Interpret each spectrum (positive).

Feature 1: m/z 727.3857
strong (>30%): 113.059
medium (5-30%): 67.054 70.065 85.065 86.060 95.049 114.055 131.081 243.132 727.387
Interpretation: desferricoprogen B, C33H54N6O12, [M+H]+, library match (level 2). SMILES CC(=CC(=O)N(O)CCCC(N)C(=O)OCCC(C)=CC(=O)N(O)CCCC1NC(=O)C(CCCN(O)C(=O)C=C(C)CCO)NC1=O)CCO. Belongs to Organic acids and derivatives / Carboxylic acids and derivatives. It comes off at 2.6 min.
Peak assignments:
727.387 C33H55N6O12+ precursor
131.081 C5H11N2O2+
114.055 C5H8NO2+
113.059 C6H9O2+ (piece *C(=O)C=C(C)CCO)
95.049 C6H7O+
86.060 C4H8NO+
85.065 C5H9O+ (piece *C=C(C)CCO)
70.065 C4H8N+
67.054 C5H7+

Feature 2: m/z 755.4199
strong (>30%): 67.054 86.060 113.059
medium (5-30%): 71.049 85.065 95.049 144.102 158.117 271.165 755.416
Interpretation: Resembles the [M+H]+ spectrum of desferricoprogen B (CC(=CC(=O)N(O)CCCC(N)C(=O)OCCC(C)=CC(=O)N(O)CCCC1NC(=O)C(CCCN(O)C(=O)C=C(C)CCO)NC1=O)CCO, m/z 727.3872); the precursor differs by +C2H4. That gives C35H58N6O12 ([M+H]+). The formula is firmer than the structure. It comes off at 2.7 min.
Peak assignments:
755.416 C35H59N6O12+ precursor
271.165 C13H23N2O4+
113.059 C6H9O2+
95.049 C6H7O+
86.060 C4H8NO+
85.065 C5H9O+
71.049 C4H7O+
67.054 C5H7+

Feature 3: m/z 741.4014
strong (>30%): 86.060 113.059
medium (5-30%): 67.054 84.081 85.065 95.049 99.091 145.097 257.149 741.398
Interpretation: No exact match. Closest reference: desferricoprogen B, CC(=CC(=O)N(O)CCCC(N)C(=O)OCCC(C)=CC(=O)N(O)CCCC1NC(=O)C(CCCN(O)C(=O)C=C(C)CCO)NC1=O)CCO ([M+H]+ 727.3872), shifted by +14.0157 (+CH2). That gives C34H56N6O12 ([M+H]+). Likely change: one more CH2 (methylated form or homolog). The formula is firmer than the structure. It comes off at 2.7 min.
Peak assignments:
741.398 C34H57N6O12+ precursor
257.149 C12H21N2O4+
145.097 C6H13N2O2+
113.059 C6H9O2+
99.091 C5H11N2+
95.049 C6H7O+
86.060 C4H8NO+
85.065 C5H9O+
84.081 C5H10N+
67.054 C5H7+

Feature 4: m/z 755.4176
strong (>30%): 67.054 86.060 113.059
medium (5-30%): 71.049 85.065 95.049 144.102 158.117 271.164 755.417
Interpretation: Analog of desferricoprogen B (CC(=CC(=O)N(O)CCCC(N)C(=O)OCCC(C)=CC(=O)N(O)CCCC1NC(=O)C(CCCN(O)C(=O)C=C(C)CCO)NC1=O)CCO); mass difference +28.0313, +C2H4. So [M+H]+ of C35H58N6O12. The formula is firmer than the structure. It comes off at 2.7 min.
Peak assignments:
755.417 C35H59N6O12+ precursor
271.164 C13H23N2O4+
113.059 C6H9O2+
95.049 C6H7O+
86.060 C4H8NO+
85.065 C5H9O+
71.049 C4H7O+
67.054 C5H7+

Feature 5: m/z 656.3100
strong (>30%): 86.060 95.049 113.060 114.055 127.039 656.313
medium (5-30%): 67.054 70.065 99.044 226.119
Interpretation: C28H50NO16+ fits the precursor and fragments; [M+H]+ of C28H49NO16. Structure not assigned. It comes off at 2.8 min.
Peak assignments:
656.313 C28H50NO16+ precursor
226.119 C12H18O4+•
127.039 C6H7O3+
114.055 C5H8NO2+
113.060 C6H9O2+
99.044 C5H7O2+
95.049 C6H7O+
86.060 C4H8NO+
70.065 C4H8N+
67.054 C5H7+

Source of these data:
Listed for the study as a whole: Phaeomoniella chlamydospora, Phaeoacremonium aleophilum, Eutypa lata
Mass spectrometer: Q Exactive
Material: fungal culture extract
Project: Fungal Siderophores
MassIVE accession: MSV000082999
